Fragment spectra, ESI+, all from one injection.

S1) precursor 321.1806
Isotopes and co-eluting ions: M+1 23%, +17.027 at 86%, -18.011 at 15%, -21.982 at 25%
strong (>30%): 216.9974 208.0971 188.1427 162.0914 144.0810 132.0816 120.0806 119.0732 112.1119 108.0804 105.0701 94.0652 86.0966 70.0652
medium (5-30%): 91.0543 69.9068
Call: C17H25N2O4+; most likely C17H24N2O4 as [M+H]+. No structure assigned. Estimated probability 0.74. tR 96 s. Collision energy 50.
Assigned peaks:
  208.0971 C11H14NO3+
  188.1427 C13H18N+
  162.0914 C10H12NO+
  144.0810 C10H10N+
  132.0816 C9H10N+
  120.0806 C8H10N+
  119.0732 C8H9N+•
  112.1119 C7H14N+
  108.0804 C7H10N+
  105.0701 C8H9+
  94.0652 C6H8N+
  91.0543 C7H7+
  86.0966 C5H12N+
  70.0652 C4H8N+

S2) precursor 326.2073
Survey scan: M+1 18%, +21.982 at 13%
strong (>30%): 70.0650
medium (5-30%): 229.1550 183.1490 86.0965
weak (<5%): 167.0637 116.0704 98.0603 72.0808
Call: C16H28N3O4+; most likely C16H27N3O4 as [M+H]+. No structure assigned. Estimated probability 0.99. tR 96 s. Collision energy 50.
Assigned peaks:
  229.1550 C11H21N2O3+ (C5H7NO lost)
  183.1490 C10H19N2O+
  116.0704 C5H10NO2+
  86.0965 C5H12N+
  70.0650 C4H8N+
Possible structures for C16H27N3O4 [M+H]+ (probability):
  Pro-Ile-Pro, CCC(C)C(NC(=O)C1CCCN1)C(=O)N1CCCC1C(=O)O 16%
  Ile-Pro-Pro, CCC(C)C(N)C(=O)N1CCCC1C(=O)N1CCCC1C(=O)O 8%
  Pro-Leu-Pro, CC(C)CC(NC(=O)C1CCCN1)C(=O)N1CCCC1C(=O)O 7%
  none of these 69%

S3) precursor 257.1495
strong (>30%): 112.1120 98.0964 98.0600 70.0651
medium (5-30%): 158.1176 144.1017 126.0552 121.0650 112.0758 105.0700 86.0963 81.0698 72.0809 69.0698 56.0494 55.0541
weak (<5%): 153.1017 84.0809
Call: The ion is C12H21N2O4+. Estimated probability 0.97. tR 96 s. Collision energy 50.
Assigned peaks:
  158.1176 C8H16NO2+ (C4H5NO2 lost)
  144.1017 C7H14NO2+
  126.0552 C6H8NO2+
  121.0650 C8H9O+
  112.1120 C7H14N+
  112.0758 C6H10NO+
  105.0700 C8H9+
  98.0964 C6H12N+
  98.0600 C5H8NO+
  86.0963 C5H12N+
  84.0809 C5H10N+
  81.0698 C6H9+
  72.0809 C4H10N+
  70.0651 C4H8N+
  69.0698 C5H9+
  56.0494 C3H6N+
  55.0541 C4H7+

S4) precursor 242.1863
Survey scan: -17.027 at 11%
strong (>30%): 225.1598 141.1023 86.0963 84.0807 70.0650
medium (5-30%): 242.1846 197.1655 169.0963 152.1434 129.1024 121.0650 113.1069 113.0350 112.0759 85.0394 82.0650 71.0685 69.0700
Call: C12H24N3O2+; most likely C12H23N3O2 as [M+H]+. No structure assigned. Estimated probability 0.72. tR 96 s. Collision energy 50.
Assigned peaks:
  242.1846 C12H24N3O2+ precursor
  225.1598 C12H21N2O2+ (NH3 lost)
  197.1655 C11H21N2O+ (CH3NO lost)
  169.0963 C8H13N2O2+ (C4H11N lost)
  152.1434 C10H18N+ (C2H6N2O2 lost)
  141.1023 C7H13N2O+
  129.1024 C6H13N2O+
  121.0650 C8H9O+
  113.1069 C6H13N2+
  113.0350 C4H5N2O2+
  112.0759 C6H10NO+
  86.0963 C5H12N+
  85.0394 C3H5N2O+
  84.0807 C5H10N+
  82.0650 C5H8N+
  70.0650 C4H8N+
  69.0700 C5H9+
Possible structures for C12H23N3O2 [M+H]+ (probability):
  3-(4-aminobutyl)-6-(2-methylpropyl)piperazine-2,5-dione, CC(C)CC1NC(=O)C(CCCCN)NC1=O 34%
  3-(4-aminobutyl)-6-[(2S)-butan-2-yl]piperazine-2,5-dione, CCC(C)C1NC(=O)C(CCCCN)NC1=O (in silico) 12%
  none of these 54%

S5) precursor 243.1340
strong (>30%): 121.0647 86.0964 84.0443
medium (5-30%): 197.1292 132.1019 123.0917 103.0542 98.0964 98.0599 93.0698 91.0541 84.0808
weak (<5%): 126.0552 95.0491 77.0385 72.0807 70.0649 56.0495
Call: The ion is C11H19N2O4+. Estimated probability 0.96. tR 97 s. Collision energy 50.
Assigned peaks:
  197.1292 C10H17N2O2+ (CH2O2 lost)
  132.1019 C6H14NO2+
  123.0917 C7H11N2+
  121.0647 C8H9O+
  103.0542 C8H7+
  98.0964 C6H12N+
  98.0599 C5H8NO+
  93.0698 C7H9+
  91.0541 C7H7+
  86.0964 C5H12N+
  84.0808 C5H10N+
  84.0443 C4H6NO+
  77.0385 C6H5+
  70.0649 C4H8N+

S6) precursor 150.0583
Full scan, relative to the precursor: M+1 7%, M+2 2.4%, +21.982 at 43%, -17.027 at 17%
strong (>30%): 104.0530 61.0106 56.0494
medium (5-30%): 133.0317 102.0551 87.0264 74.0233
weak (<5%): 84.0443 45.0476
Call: [M+H]+ of Methionine (C5H11NO2S); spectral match. C(N)(CCSC)C(=O)O. tR 97 s. Collision energy 50.
Assigned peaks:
  133.0317 C5H9O2S+ (NH3 lost)
  104.0530 C4H10NS+ (CH2O2 lost)
  102.0551 C4H8NO2+ (CH4S lost)
  87.0264 C4H7S+ (CH5NO2 lost)
  84.0443 C4H6NO+ (CH6OS lost)
  74.0233 C2H4NO2+ (C3H8S lost)
  61.0106 C2H5S+ (C3H7NO2 lost)
  56.0494 C3H6N+ (C2H6O2S lost)

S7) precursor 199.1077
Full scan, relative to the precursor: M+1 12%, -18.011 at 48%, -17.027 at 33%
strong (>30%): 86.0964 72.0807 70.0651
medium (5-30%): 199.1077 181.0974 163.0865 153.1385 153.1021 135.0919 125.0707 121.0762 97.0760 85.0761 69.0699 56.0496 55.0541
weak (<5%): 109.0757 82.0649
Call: C9H15N2O3+; most likely C9H14N2O3 as [M+H]+. No structure assigned. Estimated probability 0.87. tR 97 s. Collision energy 50.
Assigned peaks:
  199.1077 C9H15N2O3+ precursor
  181.0974 C9H13N2O2+ (H2O lost)
  163.0865 C9H11N2O+ (2 H2O lost)
  153.1021 C8H13N2O+ (CH2O2 lost)
  135.0919 C8H11N2+ (CH2O2 + H2O lost)
  125.0707 C6H9N2O+ (C3H6O2 lost)
  121.0762 C7H9N2+ (C2H6O3 lost)
  109.0757 C6H9N2+ (C3H6O3 lost)
  97.0760 C5H9N2+
  86.0964 C5H12N+
  85.0761 C4H9N2+
  72.0807 C4H10N+
  70.0651 C4H8N+
  69.0699 C5H9+
  56.0496 C3H6N+
  55.0541 C4H7+

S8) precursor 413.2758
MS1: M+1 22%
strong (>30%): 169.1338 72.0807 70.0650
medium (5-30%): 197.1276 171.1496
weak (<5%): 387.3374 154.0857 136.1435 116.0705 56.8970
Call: C20H37N4O5+; most likely C20H36N4O5 as [M+H]+. No structure assigned. Estimated probability 1.00. tR 97 s. Collision energy 50.
Assigned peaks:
  197.1276 C10H17N2O2+
  171.1496 C9H19N2O+
  169.1338 C9H17N2O+
  72.0807 C4H10N+
  70.0650 C4H8N+
Possible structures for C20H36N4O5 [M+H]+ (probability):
  CC(C)C(NC(=O)C(NC(=O)C(NC(=O)C1CCCN1)C(C)C)C(C)C)C(=O)O (in silico) 20%
  none of these 80%

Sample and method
Source: Escherichia coli
Mass spectrometer: Thermo Orbitrap Exploris 240
Strain: clinical isolate
Dose: 4x MIC
Material: culture supernatant
Time: 2 h
Data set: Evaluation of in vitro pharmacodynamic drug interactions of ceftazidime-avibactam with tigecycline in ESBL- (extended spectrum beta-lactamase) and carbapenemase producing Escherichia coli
